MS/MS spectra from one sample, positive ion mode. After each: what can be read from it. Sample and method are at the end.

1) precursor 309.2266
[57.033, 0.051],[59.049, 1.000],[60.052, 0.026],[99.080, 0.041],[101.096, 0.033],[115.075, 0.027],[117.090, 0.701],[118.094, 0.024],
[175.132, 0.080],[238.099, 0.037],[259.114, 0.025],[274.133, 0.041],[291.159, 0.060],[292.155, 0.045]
The ion is C15H33O6+. RT 296 s.
Peak assignments: 57.033 C3H5O+; 59.049 C3H7O+; 99.080 C6H11O+; 117.090 C6H13O2+; 175.132 C9H19O3+

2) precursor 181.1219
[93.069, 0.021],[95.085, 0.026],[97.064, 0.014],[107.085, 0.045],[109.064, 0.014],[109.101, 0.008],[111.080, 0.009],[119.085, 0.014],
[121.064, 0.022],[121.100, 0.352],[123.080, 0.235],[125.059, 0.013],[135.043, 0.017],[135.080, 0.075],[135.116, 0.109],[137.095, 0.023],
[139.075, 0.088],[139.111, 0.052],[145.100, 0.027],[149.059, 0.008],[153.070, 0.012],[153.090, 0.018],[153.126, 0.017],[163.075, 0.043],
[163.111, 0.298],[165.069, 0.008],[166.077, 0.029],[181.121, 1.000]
The ion is C11H17O2+. RT 299 s.
Peak assignments: 93.069 C7H9+; 95.085 C7H11+; 97.064 C6H9O+; 107.085 C8H11+; 119.085 C9H11+; 121.064 C8H9O+; 121.100 C9H13+; 123.080 C8H11O+; 135.080 C9H11O+; 135.116 C10H15+; 137.095 C9H13O+; 139.075 C8H11O2+; 139.111 C9H15O+; 145.100 C11H13+; 153.090 C9H13O2+; 153.126 C10H17O+; 163.111 C11H15O+; 181.121 C11H17O2+ (precursor)
Ranked candidates for C11H16O2 [M+H]+: 22% Dihydroactinidiolide, CC1(C)CCCC2(C)OC(=O)C=C12; 3% 4,4-dimethyl-2-(2-oxopropyl)cyclohex-2-en-1-one, CC(=O)CC1=CC(C)(C)CCC1=O; 75% none of these

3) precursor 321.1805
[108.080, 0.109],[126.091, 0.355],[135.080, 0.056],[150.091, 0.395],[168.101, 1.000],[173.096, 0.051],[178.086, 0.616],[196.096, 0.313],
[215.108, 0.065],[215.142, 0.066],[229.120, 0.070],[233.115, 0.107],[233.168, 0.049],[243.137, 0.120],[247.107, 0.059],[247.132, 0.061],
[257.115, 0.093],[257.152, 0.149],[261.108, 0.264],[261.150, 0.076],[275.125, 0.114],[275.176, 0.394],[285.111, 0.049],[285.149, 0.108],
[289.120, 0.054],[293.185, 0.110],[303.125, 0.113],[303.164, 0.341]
The ion is C17H25N2O4+. RT 315 s.
Peak assignments: 108.080 C7H10N+; 126.091 C7H12NO+; 135.080 C9H11O+; 150.091 C9H12NO+; 168.101 C9H14NO2+; 173.096 C12H13O+; 178.086 C10H12NO2+; 196.096 C10H14NO3+; 215.142 C15H19O+; 243.137 C16H19O2+; 247.107 C13H15N2O3+; 247.132 C15H19O3+; 257.115 C16H17O3+; 293.185 C16H25N2O3+

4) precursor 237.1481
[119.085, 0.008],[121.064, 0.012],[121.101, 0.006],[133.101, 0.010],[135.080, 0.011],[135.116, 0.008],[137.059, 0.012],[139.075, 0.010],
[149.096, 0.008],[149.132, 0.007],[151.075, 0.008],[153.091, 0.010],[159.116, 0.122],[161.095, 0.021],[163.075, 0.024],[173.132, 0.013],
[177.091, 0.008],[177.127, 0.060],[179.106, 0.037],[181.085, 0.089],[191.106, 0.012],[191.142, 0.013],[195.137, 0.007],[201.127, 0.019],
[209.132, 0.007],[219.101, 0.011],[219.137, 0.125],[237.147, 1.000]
Likely formula C14H20O3 ([M+H]+, ion C14H21O3+). RT 324 s.
Peak assignments: 119.085 C9H11+; 121.064 C8H9O+; 121.101 C9H13+; 133.101 C10H13+; 135.080 C9H11O+; 135.116 C10H15+; 137.059 C8H9O2+; 139.075 C8H11O2+; 149.096 C10H13O+; 149.132 C11H17+; 151.075 C9H11O2+; 153.091 C9H13O2+; 159.116 C12H15+; 161.095 C11H13O+; 163.075 C10H11O2+; 173.132 C13H17+; 177.091 C11H13O2+; 177.127 C12H17O+; 179.106 C11H15O2+; 181.085 C10H13O3+; 191.106 C12H15O2+; 191.142 C13H19O+; 195.137 C12H19O2+; 201.127 C14H17O+; 219.137 C14H19O2+; 237.147 C14H21O3+ (precursor)

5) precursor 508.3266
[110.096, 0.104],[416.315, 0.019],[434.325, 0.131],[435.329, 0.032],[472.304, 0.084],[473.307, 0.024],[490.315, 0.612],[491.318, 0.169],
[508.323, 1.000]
The ion is C28H46NO7+. RT 325 s.
Peak assignments: 110.096 C7H12N+; 434.325 C26H44NO4+; 472.304 C28H42NO5+; 490.315 C28H44NO6+; 508.323 C28H46NO7+ (precursor)

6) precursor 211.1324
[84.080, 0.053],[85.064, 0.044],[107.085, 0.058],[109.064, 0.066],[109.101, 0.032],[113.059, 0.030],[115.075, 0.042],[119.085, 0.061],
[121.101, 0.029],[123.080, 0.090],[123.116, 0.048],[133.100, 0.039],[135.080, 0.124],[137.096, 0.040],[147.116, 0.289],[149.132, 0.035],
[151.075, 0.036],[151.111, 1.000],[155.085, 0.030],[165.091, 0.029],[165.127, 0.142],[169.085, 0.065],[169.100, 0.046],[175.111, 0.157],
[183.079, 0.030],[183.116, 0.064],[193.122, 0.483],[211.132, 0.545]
Likely formula C12H18O3 ([M+H]+, ion C12H19O3+). RT 336 s.
Peak assignments: 85.064 C5H9O+; 107.085 C8H11+; 109.064 C7H9O+; 115.075 C6H11O2+; 119.085 C9H11+; 123.080 C8H11O+; 123.116 C9H15+; 135.080 C9H11O+; 137.096 C9H13O+; 147.116 C11H15+; 151.111 C10H15O+; 165.127 C11H17O+; 169.085 C9H13O3+; 175.111 C12H15O+; 193.122 C12H17O2+; 211.132 C12H19O3+ (precursor)

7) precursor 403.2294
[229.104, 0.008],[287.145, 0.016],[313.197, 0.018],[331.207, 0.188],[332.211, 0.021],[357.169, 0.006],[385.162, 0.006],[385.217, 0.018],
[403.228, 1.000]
Likely formula C18H36O8 ([M+Na]+, ion C18H36NaO8+). RT 345 s.
Peak assignments: 229.104 C9H18NaO5+; 287.145 C12H24NaO6+; 313.197 C15H30NaO5+; 331.207 C15H32NaO6+; 385.217 C18H34NaO7+; 403.228 C18H36NaO8+ (precursor)
Ranked candidates for C18H36O8 [M+Na]+: 39% CCC(C)COCCOCCOCCOCCOCCOCCC(=O)O; 21% CCCCCOCCOCCOCCOCCOCCOCCC(=O)O; 5% CC(O)COC(C)COC(C)COC(C)COC(C)COCCC(=O)O; 35% none of these

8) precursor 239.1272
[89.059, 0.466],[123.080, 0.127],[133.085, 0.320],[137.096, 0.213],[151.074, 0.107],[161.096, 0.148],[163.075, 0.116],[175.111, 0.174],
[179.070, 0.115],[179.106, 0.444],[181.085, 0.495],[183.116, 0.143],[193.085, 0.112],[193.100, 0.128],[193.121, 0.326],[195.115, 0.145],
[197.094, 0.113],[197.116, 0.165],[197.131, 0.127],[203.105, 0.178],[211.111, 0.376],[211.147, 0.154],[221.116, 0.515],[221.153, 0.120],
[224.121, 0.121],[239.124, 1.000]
Likely formula C13H18O4 ([M+H]+, ion C13H19O4+). RT 347 s.
Peak assignments: 89.059 C4H9O2+; 123.080 C8H11O+; 133.085 C6H13O3+; 137.096 C9H13O+; 151.074 C9H11O2+; 161.096 C11H13O+; 163.075 C10H11O2+; 175.111 C12H15O+; 179.070 C10H11O3+; 179.106 C11H15O2+; 181.085 C10H13O3+; 193.085 C11H13O3+; 193.121 C12H17O2+; 197.116 C11H17O3+; 203.105 C13H15O2+; 221.116 C13H17O3+; 239.124 C13H19O4+ (precursor)

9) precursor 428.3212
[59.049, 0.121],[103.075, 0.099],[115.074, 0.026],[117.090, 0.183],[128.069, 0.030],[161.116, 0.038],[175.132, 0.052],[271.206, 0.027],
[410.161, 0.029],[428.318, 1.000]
Likely formula C20H42O8 ([M+NH4]+, ion C20H46NO8+). RT 348 s.
Peak assignments: 59.049 C3H7O+; 103.075 C5H11O2+; 115.074 C6H11O2+; 117.090 C6H13O2+; 161.116 C8H17O3+; 175.132 C9H19O3+; 428.318 C20H46NO8+ (precursor)

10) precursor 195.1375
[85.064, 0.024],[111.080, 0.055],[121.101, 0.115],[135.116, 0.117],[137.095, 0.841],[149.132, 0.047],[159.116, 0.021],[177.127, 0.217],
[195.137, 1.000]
The ion is C12H19O2+. RT 354 s.
Peak assignments: 111.080 C7H11O+; 121.101 C9H13+; 135.116 C10H15+; 137.095 C9H13O+; 149.132 C11H17+; 177.127 C12H17O+; 195.137 C12H19O2+ (precursor)

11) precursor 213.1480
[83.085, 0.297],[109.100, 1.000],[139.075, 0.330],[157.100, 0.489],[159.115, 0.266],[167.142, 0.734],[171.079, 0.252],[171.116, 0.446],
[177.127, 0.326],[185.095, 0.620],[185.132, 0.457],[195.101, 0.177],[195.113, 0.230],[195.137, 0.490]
Likely formula C12H20O3 ([M+H]+, ion C12H21O3+). RT 359 s.
Peak assignments: 83.085 C6H11+; 109.100 C8H13+; 139.075 C8H11O2+; 159.115 C12H15+; 167.142 C11H19O+; 177.127 C12H17O+; 195.137 C12H19O2+

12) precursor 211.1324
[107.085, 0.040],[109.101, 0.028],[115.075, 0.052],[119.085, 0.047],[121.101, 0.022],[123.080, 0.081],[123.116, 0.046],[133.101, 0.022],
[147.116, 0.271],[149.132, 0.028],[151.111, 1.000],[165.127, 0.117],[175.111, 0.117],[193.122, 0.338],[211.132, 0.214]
Likely formula C12H18O3 ([M+H]+, ion C12H19O3+). RT 367 s.
Peak assignments: 107.085 C8H11+; 115.075 C6H11O2+; 119.085 C9H11+; 123.080 C8H11O+; 123.116 C9H15+; 147.116 C11H15+; 151.111 C10H15O+; 165.127 C11H17O+; 175.111 C12H15O+; 193.122 C12H17O2+; 211.132 C12H19O3+ (precursor)
Ranked candidates for C12H18O3 [M+H]+: 21% Jasmonic acid, CCC=CCC1C(=O)CCC1CC(=O)O; 9% CCCc1oc(CCC(=O)O)c(C)c1C (in silico); 70% none of these

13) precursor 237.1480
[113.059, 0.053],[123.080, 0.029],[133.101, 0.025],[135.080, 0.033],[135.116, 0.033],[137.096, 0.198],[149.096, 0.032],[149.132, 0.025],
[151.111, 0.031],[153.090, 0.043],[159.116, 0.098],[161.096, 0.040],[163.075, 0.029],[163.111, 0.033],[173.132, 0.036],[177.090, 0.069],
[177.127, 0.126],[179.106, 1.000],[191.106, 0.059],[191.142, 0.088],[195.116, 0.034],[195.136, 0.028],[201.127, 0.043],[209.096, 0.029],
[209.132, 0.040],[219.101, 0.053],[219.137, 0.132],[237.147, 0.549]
The ion is C14H21O3+. RT 373 s.
Peak assignments: 113.059 C6H9O2+; 137.096 C9H13O+; 153.090 C9H13O2+; 159.116 C12H15+; 177.090 C11H13O2+; 177.127 C12H17O+; 179.106 C11H15O2+; 191.106 C12H15O2+; 191.142 C13H19O+; 201.127 C14H17O+; 219.137 C14H19O2+; 237.147 C14H21O3+ (precursor)

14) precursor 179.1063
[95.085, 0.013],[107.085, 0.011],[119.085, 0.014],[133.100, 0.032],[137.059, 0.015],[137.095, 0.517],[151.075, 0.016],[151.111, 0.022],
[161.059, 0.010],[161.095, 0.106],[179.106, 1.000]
The ion is C11H15O2+. Possibly formed in the source. May be an in-source fragment of scan 13. RT 374 s.
Peak assignments: 133.100 C10H13+; 137.095 C9H13O+; 151.111 C10H15O+; 161.095 C11H13O+; 179.106 C11H15O2+ (precursor)

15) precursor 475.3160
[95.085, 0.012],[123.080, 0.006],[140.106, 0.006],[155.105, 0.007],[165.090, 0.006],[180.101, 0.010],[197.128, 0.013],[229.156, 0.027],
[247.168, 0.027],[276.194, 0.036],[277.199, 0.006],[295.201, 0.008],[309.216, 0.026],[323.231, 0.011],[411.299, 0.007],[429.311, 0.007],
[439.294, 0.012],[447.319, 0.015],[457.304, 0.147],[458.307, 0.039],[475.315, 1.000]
The ion is C27H43N2O5+. RT 377 s.
Peak assignments: 95.085 C7H11+; 140.106 C8H14NO+; 155.105 C9H15O2+; 165.090 C10H13O2+; 180.101 C10H14NO2+; 197.128 C10H17N2O2+; 247.168 C16H23O2+; 276.194 C17H26NO2+; 309.216 C17H29N2O3+; 323.231 C18H31N2O3+; 411.299 C26H39N2O2+; 429.311 C26H41N2O3+; 439.294 C27H39N2O3+; 447.319 C26H43N2O4+; 457.304 C27H41N2O4+; 475.315 C27H43N2O5+ (precursor)

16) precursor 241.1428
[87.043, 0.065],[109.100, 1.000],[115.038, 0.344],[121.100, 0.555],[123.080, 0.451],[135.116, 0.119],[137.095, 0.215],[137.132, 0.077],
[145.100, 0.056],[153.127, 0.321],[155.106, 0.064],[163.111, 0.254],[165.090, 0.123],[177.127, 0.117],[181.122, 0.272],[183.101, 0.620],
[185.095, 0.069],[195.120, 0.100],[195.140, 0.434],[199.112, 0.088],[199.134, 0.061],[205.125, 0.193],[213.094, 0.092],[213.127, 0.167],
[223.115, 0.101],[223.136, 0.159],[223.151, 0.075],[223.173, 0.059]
Likely formula C13H20O4 ([M+H]+, ion C13H21O4+). RT 379 s.
Peak assignments: 87.043 C4H7O2+; 109.100 C8H13+; 115.038 C5H7O3+; 121.100 C9H13+; 123.080 C8H11O+; 135.116 C10H15+; 137.095 C9H13O+; 137.132 C10H17+; 145.100 C11H13+; 153.127 C10H17O+; 155.106 C9H15O2+; 163.111 C11H15O+; 165.090 C10H13O2+; 177.127 C12H17O+; 181.122 C11H17O2+; 183.101 C10H15O3+

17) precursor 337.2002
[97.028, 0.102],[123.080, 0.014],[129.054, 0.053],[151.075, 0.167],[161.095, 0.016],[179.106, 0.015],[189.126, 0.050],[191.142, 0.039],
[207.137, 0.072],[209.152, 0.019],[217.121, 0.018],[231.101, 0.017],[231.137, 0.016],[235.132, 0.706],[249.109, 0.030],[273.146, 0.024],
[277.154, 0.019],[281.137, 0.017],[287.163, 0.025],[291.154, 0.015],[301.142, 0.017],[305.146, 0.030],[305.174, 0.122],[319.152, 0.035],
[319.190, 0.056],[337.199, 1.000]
The ion is C19H29O5+. RT 381 s.
Peak assignments: 97.028 C5H5O2+; 129.054 C6H9O3+; 151.075 C9H11O2+; 189.126 C13H17O+; 191.142 C13H19O+; 207.137 C13H19O2+; 235.132 C14H19O3+; 305.174 C18H25O4+; 319.190 C19H27O4+; 337.199 C19H29O5+ (precursor)

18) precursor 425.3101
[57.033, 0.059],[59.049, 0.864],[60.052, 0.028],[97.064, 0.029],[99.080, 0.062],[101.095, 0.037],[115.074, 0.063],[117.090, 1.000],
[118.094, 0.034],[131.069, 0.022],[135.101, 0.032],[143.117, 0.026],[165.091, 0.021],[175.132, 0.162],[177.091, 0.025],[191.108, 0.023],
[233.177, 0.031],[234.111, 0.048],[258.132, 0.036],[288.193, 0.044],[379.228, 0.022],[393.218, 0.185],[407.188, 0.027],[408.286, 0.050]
Formula C21H44O8, ion [M+H]+. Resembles PPG (7) (CC(O)COC(C)COC(C)COC(C)COC(C)COC(C)COC(C)CO) but not peak for peak; possibly an isomer. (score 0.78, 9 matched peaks). RT 383 s.
Peak assignments: 57.033 C3H5O+; 59.049 C3H7O+; 99.080 C6H11O+; 115.074 C6H11O2+; 117.090 C6H13O2+; 175.132 C9H19O3+

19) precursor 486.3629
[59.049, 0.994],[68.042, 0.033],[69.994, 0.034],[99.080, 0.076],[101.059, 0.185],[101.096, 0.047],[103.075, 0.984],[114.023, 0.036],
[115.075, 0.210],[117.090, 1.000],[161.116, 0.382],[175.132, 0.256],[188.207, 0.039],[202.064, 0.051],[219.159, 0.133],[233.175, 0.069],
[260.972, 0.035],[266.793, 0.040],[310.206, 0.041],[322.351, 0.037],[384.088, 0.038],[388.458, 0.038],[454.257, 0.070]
Likely formula C23H48O9 ([M+NH4]+, ion C23H52NO9+). Class: Organooxygen compounds. RT 390 s.
Peak assignments: 59.049 C3H7O+; 99.080 C6H11O+; 101.059 C5H9O2+; 101.096 C6H13O+; 103.075 C5H11O2+; 115.075 C6H11O2+; 117.090 C6H13O2+; 161.116 C8H17O3+; 175.132 C9H19O3+
Ranked candidates for C23H48O9 [M+NH4]+: 9% CC(O)COC(C)COC(C)COC(C)COC(C)COC(C)COC(C)COCCO (in silico); 3% CC(CO)OCC(C)OCC(C)OCC(C)OCC(C)OCC(C)OCC(C)OCCO (in silico); 88% none of these

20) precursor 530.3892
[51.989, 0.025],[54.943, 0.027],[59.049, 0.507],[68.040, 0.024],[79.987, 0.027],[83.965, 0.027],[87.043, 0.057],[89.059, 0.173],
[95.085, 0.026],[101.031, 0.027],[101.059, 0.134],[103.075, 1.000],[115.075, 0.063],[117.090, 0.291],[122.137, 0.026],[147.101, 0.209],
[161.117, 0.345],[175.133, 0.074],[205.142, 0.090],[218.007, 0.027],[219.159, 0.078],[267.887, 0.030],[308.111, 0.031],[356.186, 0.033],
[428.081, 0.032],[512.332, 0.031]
Likely formula C25H52O10 ([M+NH4]+, ion C25H56NO10+). Class: Organooxygen compounds. RT 395 s.
Peak assignments: 59.049 C3H7O+; 87.043 C4H7O2+; 89.059 C4H9O2+; 101.059 C5H9O2+; 103.075 C5H11O2+; 115.075 C6H11O2+; 117.090 C6H13O2+; 147.101 C7H15O3+; 161.117 C8H17O3+; 175.133 C9H19O3+; 205.142 C10H21O4+; 219.159 C11H23O4+
Ranked candidates for C25H52O10 [M+NH4]+: 13% CC(CO)OCC(C)OCC(C)OCC(C)OCC(C)OCC(C)OCC(C)OCCOCCO (in silico); 87% none of these

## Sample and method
Source given for the study: environmental samples
Acquired on: LTQ Orbitrap Elite
Study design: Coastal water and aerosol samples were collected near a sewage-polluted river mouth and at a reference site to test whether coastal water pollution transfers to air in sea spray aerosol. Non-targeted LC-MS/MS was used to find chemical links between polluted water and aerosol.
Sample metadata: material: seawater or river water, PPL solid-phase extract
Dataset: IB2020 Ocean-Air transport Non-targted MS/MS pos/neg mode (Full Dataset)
